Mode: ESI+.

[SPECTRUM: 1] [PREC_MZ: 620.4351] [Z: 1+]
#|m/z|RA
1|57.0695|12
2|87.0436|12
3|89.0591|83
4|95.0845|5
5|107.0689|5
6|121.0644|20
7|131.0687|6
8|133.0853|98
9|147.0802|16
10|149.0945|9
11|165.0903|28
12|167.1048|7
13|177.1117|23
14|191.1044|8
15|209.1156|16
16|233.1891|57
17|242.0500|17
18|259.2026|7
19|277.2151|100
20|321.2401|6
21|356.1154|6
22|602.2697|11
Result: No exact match. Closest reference: Nonoxynol-9, CCCCCCCCCc1ccc(OCCOCCOCCOCCOCCOCCOCCOCCOCCO)cc1 ([M+NH4]+ 634.4525), shifted by -14.0157 (-CH2). That gives C32H58O10 ([M+NH4]+). Reads as one CH2 fewer (demethylated form or lower homolog). The link is tentative. It comes off at 9.5 min.
Peak formulas, by exact mass: 321.2401 = C20H33O3+; 277.2151 = C18H29O2+; 233.1891 = C16H25O+; 209.1156 = C12H17O3+; 177.1117 = C8H17O4+; 165.0903 = C10H13O2+; 149.0945 = C10H13O+; 147.0802 = C10H11O+; 133.0853 = C6H13O3+; 121.0644 = C8H9O+; 107.0689 = C4H11O3+; 89.0591 = C4H9O2+; 87.0436 = C4H7O2+; 57.0695 = C4H9+

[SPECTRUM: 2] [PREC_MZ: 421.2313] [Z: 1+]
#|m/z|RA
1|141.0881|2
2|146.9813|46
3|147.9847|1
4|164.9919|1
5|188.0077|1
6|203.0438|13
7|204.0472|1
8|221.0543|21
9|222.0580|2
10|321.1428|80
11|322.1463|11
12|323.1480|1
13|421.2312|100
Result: Likely formula C18H39O7P ([M+Na]+, ion C18H39NaO7P+). Class: Organic phosphoric acids and derivatives. Confidence 1.00. It comes off at 9.6 min.
Peak formulas, by exact mass: 421.2312 = C18H39NaO7P+ (precursor); 321.1428 = C12H27NaO6P+; 221.0543 = C6H15NaO5P+; 203.0438 = C6H13NaO4P+; 146.9813 = C2H5NaO4P+
Possible structures for C18H39O7P [M+Na]+ (probability): Tri(butoxyethyl)phosphate, CCCCOCCOP(=O)(OCCOCCCC)OCCOCCCC: 0.17; none of these: 0.83

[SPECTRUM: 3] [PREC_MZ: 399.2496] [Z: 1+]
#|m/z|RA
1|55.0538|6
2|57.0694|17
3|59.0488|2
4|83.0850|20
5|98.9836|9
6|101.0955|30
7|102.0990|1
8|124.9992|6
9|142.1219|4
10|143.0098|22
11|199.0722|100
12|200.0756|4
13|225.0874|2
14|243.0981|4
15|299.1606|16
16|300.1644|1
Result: Putatively Tri(butoxyethyl)phosphate (C18H39O7P, [M+H]+): CCCCOCCOP(=O)(OCCOCCCC)OCCOCCCC. Class: Organic acids and derivatives > Organic phosphoric acids and derivatives. It comes off at 9.6 min.
Peak formulas, by exact mass: 299.1606 = C12H28O6P+; 243.0981 = C8H20O6P+; 225.0874 = C8H18O5P+; 199.0722 = C6H16O5P+; 143.0098 = C2H8O5P+; 124.9992 = C2H6O4P+; 101.0955 = C6H13O+; 98.9836 = H4O4P+; 83.0850 = C6H11+; 59.0488 = C3H7O+; 57.0694 = C4H9+

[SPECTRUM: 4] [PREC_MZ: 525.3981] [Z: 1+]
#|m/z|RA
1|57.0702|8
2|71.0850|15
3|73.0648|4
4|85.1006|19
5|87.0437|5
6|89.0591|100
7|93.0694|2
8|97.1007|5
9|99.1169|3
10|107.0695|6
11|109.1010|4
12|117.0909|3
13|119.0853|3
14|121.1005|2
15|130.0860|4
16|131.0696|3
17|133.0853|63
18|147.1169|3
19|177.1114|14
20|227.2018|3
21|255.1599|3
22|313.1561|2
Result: Ion formula C27H57O9+; adduct and structure open. Class: Organooxygen compounds. Confidence 0.99. It comes off at 9.8 min.
Peak formulas, by exact mass: 177.1114 = C8H17O4+; 133.0853 = C6H13O3+; 109.1010 = C8H13+; 107.0695 = C4H11O3+; 97.1007 = C7H13+; 89.0591 = C4H9O2+; 87.0437 = C4H7O2+; 85.1006 = C6H13+; 73.0648 = C4H9O+; 71.0850 = C5H11+; 57.0702 = C4H9+

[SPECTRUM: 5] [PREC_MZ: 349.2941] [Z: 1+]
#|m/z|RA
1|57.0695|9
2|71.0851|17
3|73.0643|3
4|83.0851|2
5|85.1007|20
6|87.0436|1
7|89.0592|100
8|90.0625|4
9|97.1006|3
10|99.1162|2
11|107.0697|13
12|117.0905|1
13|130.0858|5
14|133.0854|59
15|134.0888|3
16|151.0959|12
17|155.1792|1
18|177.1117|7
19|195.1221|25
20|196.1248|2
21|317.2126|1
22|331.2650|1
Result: Likely formula C19H40O5 ([M+H]+, ion C19H41O5+). Class: Organooxygen compounds. Confidence 0.98. It comes off at 9.9 min.
Peak formulas, by exact mass: 195.1221 = C8H19O5+; 151.0959 = C6H15O4+; 107.0697 = C4H11O3+; 85.1007 = C6H13+; 71.0851 = C5H11+; 57.0695 = C4H9+
Possible structures for C19H40O5 [M+H]+ (probability): 2-[2-[2-(2-undecoxyethoxy)ethoxy]ethoxy]ethanol, CCCCCCCCCCCOCCOCCOCCOCCO: 0.30; 2-[2-[2-[2-(3-methyldecoxy)ethoxy]ethoxy]ethoxy]ethanol, CCCCCCCC(C)CCOCCOCCOCCOCCO: 0.06; 2-[2-[2-[2-(2-methyldecoxy)ethoxy]ethoxy]ethoxy]ethanol, CCCCCCCCC(C)COCCOCCOCCOCCO: 0.05; 2-[2-[2-[2-(9-methyldecoxy)ethoxy]ethoxy]ethoxy]ethanol, CC(C)CCCCCCCCOCCOCCOCCOCCO: 0.04; 2-[2-[2-[2-(4-methyldecoxy)ethoxy]ethoxy]ethoxy]ethanol, CCCCCCC(C)CCCOCCOCCOCCOCCO: 0.03; none of these: 0.52

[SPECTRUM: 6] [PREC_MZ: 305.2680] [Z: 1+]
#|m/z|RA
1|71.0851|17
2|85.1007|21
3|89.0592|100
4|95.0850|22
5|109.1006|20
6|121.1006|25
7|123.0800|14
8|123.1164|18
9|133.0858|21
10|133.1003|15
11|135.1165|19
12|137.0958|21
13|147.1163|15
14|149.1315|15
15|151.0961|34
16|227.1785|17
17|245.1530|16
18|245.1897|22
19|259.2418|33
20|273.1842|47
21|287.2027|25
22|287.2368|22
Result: Likely formula C17H36O4 ([M+H]+, ion C17H37O4+). Class: Organooxygen compounds. Confidence 0.96. It comes off at 10.0 min.
Peak formulas, by exact mass: 151.0961 = C6H15O4+; 149.1315 = C11H17+; 147.1163 = C11H15+; 137.0958 = C9H13O+; 135.1165 = C10H15+; 133.1003 = C10H13+; 123.1164 = C9H15+; 123.0800 = C8H11O+; 121.1006 = C9H13+; 109.1006 = C8H13+; 95.0850 = C7H11+; 85.1007 = C6H13+; 71.0851 = C5H11+
Possible structures for C17H36O4 [M+H]+ (probability): 2-[2-(2-undecoxyethoxy)ethoxy]ethanol, CCCCCCCCCCCOCCOCCOCCO: 0.44; none of these: 0.56

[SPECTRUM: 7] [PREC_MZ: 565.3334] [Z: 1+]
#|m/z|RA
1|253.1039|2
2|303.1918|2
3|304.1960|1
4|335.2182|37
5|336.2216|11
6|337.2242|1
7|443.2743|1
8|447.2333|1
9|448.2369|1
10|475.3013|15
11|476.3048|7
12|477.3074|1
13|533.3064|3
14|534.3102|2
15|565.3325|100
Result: Likely formula C29H50O9 ([M+Na]+, ion C29H50NaO9+). Confidence 0.98. It comes off at 10.0 min.
Peak formulas, by exact mass: 565.3325 = C29H50NaO9+ (precursor); 533.3064 = C28H46NaO8+; 475.3013 = C26H44NaO6+; 335.2182 = C18H32NaO4+; 303.1918 = C17H28NaO3+; 253.1039 = C11H18NaO5+

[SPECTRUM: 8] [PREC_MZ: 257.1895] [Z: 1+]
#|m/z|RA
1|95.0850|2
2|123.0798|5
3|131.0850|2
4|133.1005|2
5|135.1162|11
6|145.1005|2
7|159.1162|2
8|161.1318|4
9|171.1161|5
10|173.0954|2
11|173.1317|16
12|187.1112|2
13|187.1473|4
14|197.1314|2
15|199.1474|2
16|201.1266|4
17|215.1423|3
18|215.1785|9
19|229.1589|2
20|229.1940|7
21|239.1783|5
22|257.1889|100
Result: Ion formula C18H25O+; adduct and structure open. Confidence 1.00. It comes off at 10.0 min.
Peak formulas, by exact mass: 257.1889 = C18H25O+ (precursor); 239.1783 = C18H23+; 229.1940 = C17H25+; 215.1785 = C16H23+; 215.1423 = C15H19O+; 201.1266 = C14H17O+; 199.1474 = C15H19+; 197.1314 = C15H17+; 187.1473 = C14H19+; 187.1112 = C13H15O+; 173.1317 = C13H17+; 173.0954 = C12H13O+; 171.1161 = C13H15+; 161.1318 = C12H17+; 159.1162 = C12H15+; 145.1005 = C11H13+; 135.1162 = C10H15+; 133.1005 = C10H13+; 131.0850 = C10H11+; 123.0798 = C8H11O+; 95.0850 = C7H11+

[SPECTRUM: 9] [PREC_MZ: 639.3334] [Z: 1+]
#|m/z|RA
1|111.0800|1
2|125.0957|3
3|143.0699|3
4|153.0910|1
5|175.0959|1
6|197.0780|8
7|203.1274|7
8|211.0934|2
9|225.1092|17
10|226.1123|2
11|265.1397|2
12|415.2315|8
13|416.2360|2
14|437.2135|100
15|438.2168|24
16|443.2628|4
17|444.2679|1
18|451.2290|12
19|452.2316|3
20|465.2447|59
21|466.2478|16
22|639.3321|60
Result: Likely formula C31H52O12 ([M+Na]+, ion C31H52NaO12+). Confidence 1.00. It comes off at 10.1 min.
Peak formulas, by exact mass: 639.3321 = C31H52NaO12+ (precursor); 465.2447 = C23H38NaO8+; 451.2290 = C22H36NaO8+; 443.2628 = C23H39O8+; 437.2135 = C21H34NaO8+; 415.2315 = C21H35O8+; 225.1092 = C10H18NaO4+; 203.1274 = C10H19O4+; 197.0780 = C8H14NaO4+

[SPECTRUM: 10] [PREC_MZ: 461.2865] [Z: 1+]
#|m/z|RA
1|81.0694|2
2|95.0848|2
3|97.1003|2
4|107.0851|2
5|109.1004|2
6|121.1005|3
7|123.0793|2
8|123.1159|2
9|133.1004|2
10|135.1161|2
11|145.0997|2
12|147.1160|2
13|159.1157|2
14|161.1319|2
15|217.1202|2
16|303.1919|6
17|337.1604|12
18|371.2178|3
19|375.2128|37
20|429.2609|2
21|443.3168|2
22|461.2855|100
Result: Likely formula C25H42O6 ([M+Na]+, ion C25H42NaO6+). Confidence 0.94. It comes off at 10.1 min.
Peak formulas, by exact mass: 461.2855 = C25H42NaO6+ (precursor); 375.2128 = C20H32NaO5+; 371.2178 = C21H32NaO4+; 337.1604 = C16H26NaO6+; 303.1919 = C17H28NaO3+; 161.1319 = C12H17+; 159.1157 = C12H15+; 147.1160 = C11H15+; 145.0997 = C11H13+; 135.1161 = C10H15+; 133.1004 = C10H13+; 123.1159 = C9H15+; 123.0793 = C8H11O+; 121.1005 = C9H13+; 109.1004 = C8H13+; 107.0851 = C8H11+; 97.1003 = C7H13+; 95.0848 = C7H11+; 81.0694 = C6H9+
Possible structures for C25H42O6 [M+Na]+ (probability): Herboxidiene, COC(C(C)O)C(C)C1OC1(C)CC(C)C=CC=C(C)C1OC(CC(=O)O)CCC1C: 0.11; none of these: 0.89

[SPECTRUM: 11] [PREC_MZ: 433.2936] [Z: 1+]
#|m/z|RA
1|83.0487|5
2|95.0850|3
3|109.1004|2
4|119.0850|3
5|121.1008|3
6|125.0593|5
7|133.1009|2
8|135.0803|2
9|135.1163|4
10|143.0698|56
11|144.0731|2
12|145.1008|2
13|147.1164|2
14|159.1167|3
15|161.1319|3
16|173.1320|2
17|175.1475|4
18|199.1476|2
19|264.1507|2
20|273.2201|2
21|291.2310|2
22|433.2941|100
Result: Ion formula C26H41O5+; adduct and structure open. Confidence 1.00. It comes off at 10.1 min.
Peak formulas, by exact mass: 433.2941 = C26H41O5+ (precursor); 273.2201 = C19H29O+; 175.1475 = C13H19+; 161.1319 = C12H17+; 159.1167 = C12H15+; 143.0698 = C7H11O3+; 135.1163 = C10H15+; 135.0803 = C9H11O+; 133.1009 = C10H13+; 125.0593 = C7H9O2+; 121.1008 = C9H13+; 119.0850 = C9H11+; 95.0850 = C7H11+; 83.0487 = C5H7O+

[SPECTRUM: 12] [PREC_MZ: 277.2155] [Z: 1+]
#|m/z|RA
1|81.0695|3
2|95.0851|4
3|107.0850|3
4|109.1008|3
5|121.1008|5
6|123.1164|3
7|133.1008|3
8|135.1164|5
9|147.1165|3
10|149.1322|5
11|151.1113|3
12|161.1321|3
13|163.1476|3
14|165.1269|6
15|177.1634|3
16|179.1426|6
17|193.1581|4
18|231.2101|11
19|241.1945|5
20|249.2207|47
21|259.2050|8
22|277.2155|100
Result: Ion formula C18H29O2+; adduct and structure open. Confidence 1.00. It comes off at 10.1 min.
Peak formulas, by exact mass: 277.2155 = C18H29O2+ (precursor); 259.2050 = C18H27O+; 249.2207 = C17H29O+; 241.1945 = C18H25+; 231.2101 = C17H27+; 193.1581 = C13H21O+; 179.1426 = C12H19O+; 177.1634 = C13H21+; 165.1269 = C11H17O+; 163.1476 = C12H19+; 161.1321 = C12H17+; 151.1113 = C10H15O+; 149.1322 = C11H17+; 147.1165 = C11H15+; 135.1164 = C10H15+; 133.1008 = C10H13+; 123.1164 = C9H15+; 121.1008 = C9H13+; 109.1008 = C8H13+; 107.0850 = C8H11+; 95.0851 = C7H11+; 81.0695 = C6H9+

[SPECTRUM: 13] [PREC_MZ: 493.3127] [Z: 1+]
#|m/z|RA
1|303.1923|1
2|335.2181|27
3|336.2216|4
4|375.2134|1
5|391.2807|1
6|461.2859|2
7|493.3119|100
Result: Likely formula C26H46O7 ([M+Na]+, ion C26H46NaO7+). Confidence 0.98. It comes off at 10.2 min.
Peak formulas, by exact mass: 493.3119 = C26H46NaO7+ (precursor); 461.2859 = C25H42NaO6+; 335.2181 = C18H32NaO4+

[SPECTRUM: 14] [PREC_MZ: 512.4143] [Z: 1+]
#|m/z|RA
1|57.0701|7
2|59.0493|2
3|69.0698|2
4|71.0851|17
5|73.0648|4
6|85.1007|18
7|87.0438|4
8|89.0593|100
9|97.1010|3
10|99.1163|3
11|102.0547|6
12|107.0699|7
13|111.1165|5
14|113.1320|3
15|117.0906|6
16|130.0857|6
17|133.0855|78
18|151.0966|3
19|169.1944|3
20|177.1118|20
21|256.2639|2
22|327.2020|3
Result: Ion formula C26H58NO8+; adduct and structure open. Class: Organooxygen compounds. Confidence 0.99. It comes off at 10.2 min.
Peak formulas, by exact mass: 177.1118 = C8H17O4+; 133.0855 = C6H13O3+; 117.0906 = C6H13O2+; 111.1165 = C8H15+; 107.0699 = C4H11O3+; 89.0593 = C4H9O2+; 85.1007 = C6H13+; 73.0648 = C4H9O+; 71.0851 = C5H11+; 57.0701 = C4H9+

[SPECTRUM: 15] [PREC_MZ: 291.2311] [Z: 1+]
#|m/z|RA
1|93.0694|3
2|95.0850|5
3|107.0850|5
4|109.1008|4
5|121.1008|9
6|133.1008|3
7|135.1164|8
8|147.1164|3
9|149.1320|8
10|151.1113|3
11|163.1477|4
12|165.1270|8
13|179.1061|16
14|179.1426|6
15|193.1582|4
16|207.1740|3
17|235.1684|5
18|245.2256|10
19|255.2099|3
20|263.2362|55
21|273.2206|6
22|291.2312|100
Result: Ion formula C19H31O2+; adduct and structure open. Confidence 1.00. It comes off at 10.3 min.
Peak formulas, by exact mass: 291.2312 = C19H31O2+ (precursor); 273.2206 = C19H29O+; 263.2362 = C18H31O+; 255.2099 = C19H27+; 245.2256 = C18H29+; 235.1684 = C15H23O2+; 207.1740 = C14H23O+; 193.1582 = C13H21O+; 179.1426 = C12H19O+; 179.1061 = C11H15O2+; 165.1270 = C11H17O+; 163.1477 = C12H19+; 151.1113 = C10H15O+; 149.1320 = C11H17+; 147.1164 = C11H15+; 135.1164 = C10H15+; 133.1008 = C10H13+; 121.1008 = C9H13+; 109.1008 = C8H13+; 107.0850 = C8H11+; 95.0850 = C7H11+; 93.0694 = C7H9+

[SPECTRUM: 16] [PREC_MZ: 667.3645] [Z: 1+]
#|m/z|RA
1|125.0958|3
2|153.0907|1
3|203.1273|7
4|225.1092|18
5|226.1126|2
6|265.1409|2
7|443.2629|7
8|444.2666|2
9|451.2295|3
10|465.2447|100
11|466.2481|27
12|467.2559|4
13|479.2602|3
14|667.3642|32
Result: Likely formula C33H56O12 ([M+Na]+, ion C33H56NaO12+). Class: Glycerolipids. Confidence 0.99. It comes off at 10.4 min.
Peak formulas, by exact mass: 667.3642 = C33H56NaO12+ (precursor); 465.2447 = C23H38NaO8+; 443.2629 = C23H39O8+; 225.1092 = C10H18NaO4+; 203.1273 = C10H19O4+
Possible structures for C33H56O12 [M+Na]+ (probability): COC(=O)CCCCCCCC(=O)OCC(COC(=O)CCCCCCCC(=O)OC)OC(=O)CCCCCCCC(=O)OC (in silico): 0.20; none of these: 0.80

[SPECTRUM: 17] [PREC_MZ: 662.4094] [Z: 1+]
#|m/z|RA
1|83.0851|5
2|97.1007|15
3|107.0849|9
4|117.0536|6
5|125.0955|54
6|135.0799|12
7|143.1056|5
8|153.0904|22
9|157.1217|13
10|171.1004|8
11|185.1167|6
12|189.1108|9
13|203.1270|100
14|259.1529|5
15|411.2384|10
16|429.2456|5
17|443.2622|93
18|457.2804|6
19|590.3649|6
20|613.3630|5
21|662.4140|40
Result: Likely formula C33H56O12 ([M+NH4]+, ion C33H60NO12+). Confidence 0.99. It comes off at 10.4 min.
Peak formulas, by exact mass: 662.4140 = C33H60NO12+ (precursor); 590.3649 = C33H52NO8+; 443.2622 = C23H39O8+; 429.2456 = C22H37O8+; 259.1529 = C13H23O5+; 203.1270 = C10H19O4+; 189.1108 = C9H17O4+; 185.1167 = C10H17O3+; 171.1004 = C9H15O3+; 157.1217 = C9H17O2+; 153.0904 = C9H13O2+; 143.1056 = C8H15O2+; 135.0799 = C9H11O+; 125.0955 = C8H13O+; 117.0536 = C5H9O3+; 107.0849 = C8H11+; 97.1007 = C7H13+; 83.0851 = C6H11+
Possible structures for C33H56O12 [M+NH4]+ (probability): COC(=O)CCCCCCCC(=O)OCC(COC(=O)CCCCCCCC(=O)OC)OC(=O)CCCCCCCC(=O)OC (in silico): 0.17; none of these: 0.83

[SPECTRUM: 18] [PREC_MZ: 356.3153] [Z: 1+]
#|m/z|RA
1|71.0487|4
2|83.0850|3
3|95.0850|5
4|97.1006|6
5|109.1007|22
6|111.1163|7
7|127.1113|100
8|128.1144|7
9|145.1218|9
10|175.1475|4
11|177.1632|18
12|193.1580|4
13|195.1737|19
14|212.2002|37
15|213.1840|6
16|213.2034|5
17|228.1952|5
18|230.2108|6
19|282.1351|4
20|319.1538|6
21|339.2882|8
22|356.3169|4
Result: Ion formula C21H42NO3+; adduct and structure open. Confidence 0.94. It comes off at 10.4 min.
Peak formulas, by exact mass: 356.3169 = C21H42NO3+ (precursor); 339.2882 = C21H39O3+; 230.2108 = C13H28NO2+; 228.1952 = C13H26NO2+; 213.1840 = C13H25O2+; 212.2002 = C13H26NO+; 195.1737 = C13H23O+; 193.1580 = C13H21O+; 177.1632 = C13H21+; 175.1475 = C13H19+; 145.1218 = C8H17O2+; 127.1113 = C8H15O+; 111.1163 = C8H15+; 109.1007 = C8H13+; 97.1006 = C7H13+; 95.0850 = C7H11+

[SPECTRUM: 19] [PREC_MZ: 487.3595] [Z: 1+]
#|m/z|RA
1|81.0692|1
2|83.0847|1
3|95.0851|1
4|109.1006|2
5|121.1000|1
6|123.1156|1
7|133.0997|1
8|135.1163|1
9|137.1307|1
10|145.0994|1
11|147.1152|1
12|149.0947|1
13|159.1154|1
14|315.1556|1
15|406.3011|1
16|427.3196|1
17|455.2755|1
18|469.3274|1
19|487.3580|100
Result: Likely formula C25H52O7 ([M+Na]+, ion C25H52NaO7+). Class: Organooxygen compounds. This ion alone may not settle the call. Confidence 0.93. It comes off at 10.6 min.
Peak formulas, by exact mass: 487.3580 = C25H52NaO7+ (precursor); 159.1154 = C12H15+; 149.0947 = C10H13O+; 135.1163 = C10H15+; 133.0997 = C10H13+; 123.1156 = C9H15+; 121.1000 = C9H13+; 109.1006 = C8H13+; 95.0851 = C7H11+; 83.0847 = C6H11+; 81.0692 = C6H9+

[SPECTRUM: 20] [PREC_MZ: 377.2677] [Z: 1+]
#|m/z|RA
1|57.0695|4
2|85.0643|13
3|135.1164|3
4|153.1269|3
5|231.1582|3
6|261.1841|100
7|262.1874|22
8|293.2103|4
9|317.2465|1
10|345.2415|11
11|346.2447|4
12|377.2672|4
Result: Likely formula C23H36O4 ([M+H]+, ion C23H37O4+). Confidence 0.90. It comes off at 10.8 min.
Peak formulas, by exact mass: 377.2672 = C23H37O4+ (precursor); 345.2415 = C22H33O3+; 293.2103 = C18H29O3+; 261.1841 = C17H25O2+; 85.0643 = C5H9O+; 57.0695 = C4H9+

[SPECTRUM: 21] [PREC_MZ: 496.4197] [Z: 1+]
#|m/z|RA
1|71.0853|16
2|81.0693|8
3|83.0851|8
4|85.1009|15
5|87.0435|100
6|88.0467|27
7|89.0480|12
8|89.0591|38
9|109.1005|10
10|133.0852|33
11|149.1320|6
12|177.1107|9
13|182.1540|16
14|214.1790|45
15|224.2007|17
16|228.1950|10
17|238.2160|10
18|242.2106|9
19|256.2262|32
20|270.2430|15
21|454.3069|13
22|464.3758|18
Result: Ion formula C26H58NO7+; adduct and structure open. Class: Organooxygen compounds. Confidence 0.96. It comes off at 10.9 min.
Peak formulas, by exact mass: 256.2262 = C15H30NO2+; 242.2106 = C14H28NO2+; 238.2160 = C15H28NO+; 228.1950 = C13H26NO2+; 224.2007 = C14H26NO+; 214.1790 = C12H24NO2+; 182.1540 = C11H20NO+; 149.1320 = C11H17+; 109.1005 = C8H13+; 87.0435 = C4H7O2+; 85.1009 = C6H13+; 83.0851 = C6H11+; 81.0693 = C6H9+; 71.0853 = C5H11+

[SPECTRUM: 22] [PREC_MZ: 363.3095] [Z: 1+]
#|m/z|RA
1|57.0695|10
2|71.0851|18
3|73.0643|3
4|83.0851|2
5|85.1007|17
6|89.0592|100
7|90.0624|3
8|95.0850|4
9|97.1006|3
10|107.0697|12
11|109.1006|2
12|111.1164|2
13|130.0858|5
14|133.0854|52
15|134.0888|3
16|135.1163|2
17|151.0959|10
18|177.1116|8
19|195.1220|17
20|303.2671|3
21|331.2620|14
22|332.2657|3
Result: [M+H]+ of C20H42O5: 3,6,9,12-Tetraoxatetracosan-1-ol, CCCCCCCCCCCCOCCOCCOCCOCCO, or an isomer much like it. Class: Organooxygen compounds. Confidence 0.91. It comes off at 10.9 min.
Peak formulas, by exact mass: 195.1220 = C8H19O5+; 151.0959 = C6H15O4+; 107.0697 = C4H11O3+; 85.1007 = C6H13+; 71.0851 = C5H11+; 57.0695 = C4H9+
Possible structures for C20H42O5 [M+H]+ (probability): 3,6,9,12-Tetraoxatetracosan-1-ol, CCCCCCCCCCCCOCCOCCOCCOCCO: 0.43; none of these: 0.57

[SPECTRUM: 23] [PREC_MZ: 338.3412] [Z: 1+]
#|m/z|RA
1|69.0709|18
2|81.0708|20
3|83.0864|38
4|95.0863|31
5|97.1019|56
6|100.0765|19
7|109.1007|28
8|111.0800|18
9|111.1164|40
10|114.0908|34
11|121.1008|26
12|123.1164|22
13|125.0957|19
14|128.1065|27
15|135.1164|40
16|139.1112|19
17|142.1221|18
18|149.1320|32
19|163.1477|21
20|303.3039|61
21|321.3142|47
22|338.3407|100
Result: Lipid FA 22:1 amide (C22H43NO, [M+H]+); chains and positions are not fixed. Confidence 0.96. It comes off at 11.1 min.
Peak formulas, by exact mass: 338.3407 = C22H44NO+ (precursor); 321.3142 = C22H41O+; 303.3039 = C22H39+; 163.1477 = C12H19+; 149.1320 = C11H17+; 142.1221 = C8H16NO+; 139.1112 = C9H15O+; 135.1164 = C10H15+; 128.1065 = C7H14NO+; 125.0957 = C8H13O+; 123.1164 = C9H15+; 121.1008 = C9H13+; 114.0908 = C6H12NO+; 111.1164 = C8H15+; 111.0800 = C7H11O+; 109.1007 = C8H13+

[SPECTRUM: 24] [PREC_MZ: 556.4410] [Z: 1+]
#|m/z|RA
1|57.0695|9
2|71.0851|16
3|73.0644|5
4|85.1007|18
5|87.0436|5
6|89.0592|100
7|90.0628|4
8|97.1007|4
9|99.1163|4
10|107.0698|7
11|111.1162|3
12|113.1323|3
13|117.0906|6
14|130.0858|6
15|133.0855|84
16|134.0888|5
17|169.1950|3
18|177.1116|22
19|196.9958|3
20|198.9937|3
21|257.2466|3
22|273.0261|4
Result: Ion formula C28H62NO9+; adduct and structure open. Class: Organooxygen compounds. Confidence 1.00. It comes off at 11.1 min.
Peak formulas, by exact mass: 177.1116 = C8H17O4+; 133.0855 = C6H13O3+; 117.0906 = C6H13O2+; 107.0698 = C4H11O3+; 99.1163 = C7H15+; 89.0592 = C4H9O2+; 87.0436 = C4H7O2+; 85.1007 = C6H13+; 73.0644 = C4H9O+; 71.0851 = C5H11+; 57.0695 = C4H9+

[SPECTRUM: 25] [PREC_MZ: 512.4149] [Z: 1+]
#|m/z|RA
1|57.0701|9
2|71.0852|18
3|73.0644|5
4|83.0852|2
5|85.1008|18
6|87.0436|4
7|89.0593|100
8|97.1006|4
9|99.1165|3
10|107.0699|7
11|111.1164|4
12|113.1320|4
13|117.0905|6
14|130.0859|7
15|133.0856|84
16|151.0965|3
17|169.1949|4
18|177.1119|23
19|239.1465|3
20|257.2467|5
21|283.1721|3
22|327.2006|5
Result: Likely formula C26H54O8 ([M+NH4]+, ion C26H58NO8+). Class: Organooxygen compounds. Confidence 0.97. It comes off at 11.1 min.
Peak formulas, by exact mass: 327.2006 = C14H31O8+; 257.2467 = C16H33O2+; 177.1119 = C8H17O4+; 133.0856 = C6H13O3+; 117.0905 = C6H13O2+; 107.0699 = C4H11O3+; 97.1006 = C7H13+; 89.0593 = C4H9O2+; 85.1008 = C6H13+; 73.0644 = C4H9O+; 71.0852 = C5H11+; 57.0701 = C4H9+
Possible structures for C26H54O8 [M+NH4]+ (probability): Dodecylheptaglycol, CCCCCCCCCCCCOCCOCCOCCOCCOCCOCCOCCO: 0.30; none of these: 0.70

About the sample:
Mass spectrometer: Q Exactive
Study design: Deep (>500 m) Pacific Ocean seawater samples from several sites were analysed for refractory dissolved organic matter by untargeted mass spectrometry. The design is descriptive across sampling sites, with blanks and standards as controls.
Run type: standard
Title: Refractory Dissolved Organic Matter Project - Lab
